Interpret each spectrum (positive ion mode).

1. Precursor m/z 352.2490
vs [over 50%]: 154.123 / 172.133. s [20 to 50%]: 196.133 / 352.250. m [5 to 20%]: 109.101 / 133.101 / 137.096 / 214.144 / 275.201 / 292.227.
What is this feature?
Ion formula probably C20H34NO4+. This ion alone may not settle the call. Estimated probability 0.79. Elutes at 10.9 min.
Peak formulas, by exact mass: 109.101 = C8H13+; 133.101 = C10H13+; 137.096 = C9H13O+; 154.123 = C9H16NO+; 172.133 = C9H18NO2+; 196.133 = C11H18NO2+; 214.144 = C11H20NO3+; 275.201 = C18H27O2+; 292.227 = C18H30NO2+; 352.250 = precursor

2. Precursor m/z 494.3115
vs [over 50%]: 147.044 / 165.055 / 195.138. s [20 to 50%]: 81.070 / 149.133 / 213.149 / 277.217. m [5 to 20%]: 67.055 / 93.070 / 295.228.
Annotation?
Likely formula C27H40O7 ([M+NH4]+, ion C27H44NO7+). Estimated probability 0.97. Elutes at 11.0 min.
Peak formulas, by exact mass: 67.055 = C5H7+; 81.070 = C6H9+; 93.070 = C7H9+; 147.044 = C9H7O2+; 149.133 = C11H17+; 165.055 = C9H9O3+; 195.138 = C12H19O2+; 213.149 = C12H21O3+; 277.217 = C18H29O2+; 295.228 = C18H31O3+

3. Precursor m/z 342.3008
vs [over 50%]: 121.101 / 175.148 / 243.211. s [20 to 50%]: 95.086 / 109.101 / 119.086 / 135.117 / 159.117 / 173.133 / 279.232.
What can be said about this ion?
Ion formula probably C20H40NO3+. Estimated probability 0.50. Elutes at 10.6 min.
Peak formulas, by exact mass: 95.086 = C7H11+; 109.101 = C8H13+; 119.086 = C9H11+; 121.101 = C9H13+; 135.117 = C10H15+; 159.117 = C12H15+; 173.133 = C13H17+; 175.148 = C13H19+; 243.211 = C18H27+; 279.232 = C18H31O2+

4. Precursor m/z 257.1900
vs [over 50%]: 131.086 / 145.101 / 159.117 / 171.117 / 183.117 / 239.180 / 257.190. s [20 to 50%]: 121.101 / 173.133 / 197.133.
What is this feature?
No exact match. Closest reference: FA 18:3 ([M+H-H2O]+ 261.2213), shifted by -4.0313 (-H4). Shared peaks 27, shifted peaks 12. Ion formula C18H25O+. The link is tentative. Elutes at 11.0 min.
Peak formulas, by exact mass: 121.101 = C9H13+; 131.086 = C10H11+; 145.101 = C11H13+; 159.117 = C12H15+; 171.117 = C13H15+; 173.133 = C13H17+; 183.117 = C14H15+; 197.133 = C15H17+; 239.180 = C18H23+; 257.190 = precursor

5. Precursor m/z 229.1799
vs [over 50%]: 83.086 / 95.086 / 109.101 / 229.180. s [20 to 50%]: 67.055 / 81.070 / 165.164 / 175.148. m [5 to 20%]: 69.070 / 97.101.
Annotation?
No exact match. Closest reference: FA 18:2;O ([M+H]+ 297.2424), shifted by -68.0626 (-C5H8). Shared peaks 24, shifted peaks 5. So [M+H]+ of C13H24O3. The formula is firmer than the structure. Elutes at 10.7 min.
Peak formulas, by exact mass: 67.055 = C5H7+; 69.070 = C5H9+; 81.070 = C6H9+; 83.086 = C6H11+; 95.086 = C7H11+; 97.101 = C7H13+; 109.101 = C8H13+; 175.148 = C13H19+; 229.180 = precursor

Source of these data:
Source given for the study: 818|Bacteroides thetaiotaomicron
MS platform: Q Exactive
Extract: C18 SPE, methanol-water (1:1)
Method: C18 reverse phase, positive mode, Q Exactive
Time: 0 h
Treatment: Tomato extract
Medium: PSB
Study: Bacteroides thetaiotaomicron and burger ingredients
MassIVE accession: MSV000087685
